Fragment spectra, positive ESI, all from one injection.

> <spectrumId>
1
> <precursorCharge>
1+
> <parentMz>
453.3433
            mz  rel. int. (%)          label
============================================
       114.092             64     C6H12NO+
       208.182             10    C12H22N3+
       209.165            100   C12H21N2O+
       226.192             25   C12H24N3O+
       227.176             34  C12H23N2O2+
       228.160             41   C12H22NO3+
       265.124              9
       285.704              5
       321.265             15   C18H33N4O+
       322.249             92  C18H32N3O2+
       339.275             29  C18H35N4O2+
       340.260             20  C18H34N3O3+
       341.244             32  C18H33N2O4+
       378.206              9
       398.781              5
       434.349             16
       435.334             36  C24H43N4O3+
       453.346             38    precursor
Result: Ion formula C24H45N4O4+; adduct and structure open. Likely class: Lactams. RT 3.7 min.

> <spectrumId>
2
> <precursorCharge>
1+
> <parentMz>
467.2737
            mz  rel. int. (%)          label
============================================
        72.081              4      C4H10N+
       186.150              9   C10H20NO2+
       254.137             20 C11H21NNaO4+
       276.119              4
       354.190            100
       467.274             29    precursor
Result: Likely formula C22H40N2O7 ([M+Na]+, ion C22H40N2NaO7+). Likely class: Peptidomimetics. RT 6.5 min.

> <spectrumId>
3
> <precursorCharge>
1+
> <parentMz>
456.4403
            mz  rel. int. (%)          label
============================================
       200.201             21    C12H26NO+
       283.263            100    C18H35O2+
       327.228              6
       329.242             15
       353.206             17
       456.441             11    precursor
Result: Ion formula C28H58NO3+; adduct and structure open. RT 9.1 min.

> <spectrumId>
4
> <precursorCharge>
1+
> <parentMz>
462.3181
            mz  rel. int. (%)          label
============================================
       214.144             45   C11H20NO3+
       232.155              6   C11H22NO4+
       399.286            100  C21H39N2O5+
       427.282             25  C22H39N2O6+
       445.291             51  C22H41N2O7+
Result: Ion formula C22H44N3O7+; adduct and structure open. Likely class: Peptidomimetics. RT 6.5 min.

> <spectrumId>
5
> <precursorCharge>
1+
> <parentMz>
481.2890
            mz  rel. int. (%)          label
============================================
        72.080              2      C4H10N+
       186.149              4   C10H20NO2+
       250.143              2   C14H20NO3+
       254.137              8 C11H21NNaO4+
       367.221              3
       481.289            100    precursor
Result: Likely formula C23H42N2O7 ([M+Na]+, ion C23H42N2NaO7+). Likely class: Peptidomimetics. RT 7.2 min.
Candidates for C23H42N2O7 [M+Na]+, with the chance of each: 0.04 Subenniatin B, CCC(C)C(C(=O)OC(C(=O)N(C)C(C(=O)O)C(C)C)C(C)C)N(C)C(=O)C(O)C(C)C; 0.03 COC(=O)C(C(C)C)N(C)C(=O)C(OC(=O)C(C(C)C)N(C)C(=O)C(O)C(C)C)C(C)C (in silico); 0.03 CC(C)CC(C(=O)O)N(C)C(=O)C(OC(=O)C(C(C)C)N(C)C(=O)C(O)C(C)C)C(C)C (in silico); 0.90 none of these

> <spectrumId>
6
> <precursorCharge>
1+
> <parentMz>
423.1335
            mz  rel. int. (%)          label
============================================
       317.092             48  C19H13N2O3+
       346.094            100 C20H14N2O4+•
       395.139             33  C25H19N2O3+
       405.125             46  C26H17N2O3+
       423.135             51    precursor
Result: Likely formula C26H18N2O4 ([M+H]+, ion C26H19N2O4+). RT 8.1 min.
Candidates for C26H18N2O4 [M+H]+, with the chance of each: 0.16 1,5-dianilino-4,8-dihydroxyanthracene-9,10-dione, O=C1c2c(O)ccc(Nc3ccccc3)c2C(=O)c2c(O)ccc(Nc3ccccc3)c21; 0.09 1,4-dianilino-5,8-dihydroxyanthracene-9,10-dione, O=C1c2c(O)ccc(O)c2C(=O)c2c(Nc3ccccc3)ccc(Nc3ccccc3)c21; 0.07 1,8-dianilino-4,5-dihydroxyanthracene-9,10-dione, O=C1c2c(O)ccc(Nc3ccccc3)c2C(=O)c2c(Nc3ccccc3)ccc(O)c21; 0.07 1,4-diamino-2,3-diphenoxyanthracene-9,10-dione, Nc1c(Oc2ccccc2)c(Oc2ccccc2)c(N)c2c1C(=O)c1ccccc1C2=O; 0.61 none of these

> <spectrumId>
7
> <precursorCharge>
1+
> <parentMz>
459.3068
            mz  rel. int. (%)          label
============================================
        72.080             24      C4H10N+
       186.149             51   C10H20NO2+
       250.143             21   C14H20NO3+
       254.137            100
       367.221             40
Result: Likely formula C23H42N2O7 ([M+H]+, ion C23H43N2O7+). Likely class: Peptidomimetics. This ion alone may not settle the call. RT 7.2 min.

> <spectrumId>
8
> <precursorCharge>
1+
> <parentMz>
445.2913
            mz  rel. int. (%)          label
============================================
        72.081              6      C4H10N+
       186.150             65   C10H20NO2+
       214.144             45   C11H20NO3+
       232.155              6   C11H22NO4+
       254.137              8
       314.197             72   C16H28NO5+
       354.190             97
       399.286            100  C21H39N2O5+
       427.282             25  C22H39N2O6+
       445.291             51    precursor
Result: Ion formula C22H41N2O7+; adduct and structure open. This ion alone may not settle the call. RT 6.5 min.

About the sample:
Organism: Bacillus
Mass spectrometer: Waters Vion IMS QTof
Sample: strain: Bacillus phylogenetic group B1; extract: ethyl acetate; material: fermentation broth supernatant; chromatography: Reversed phase; ACQUITY UPLC BEH C18 (50 x 2.1mm,1.7um)
Project: Metabolomics and Molecular Networking-Guided Screening of Bacillus-Derived Bioactive Compounds Against a Highly Lethal Vibrio Species
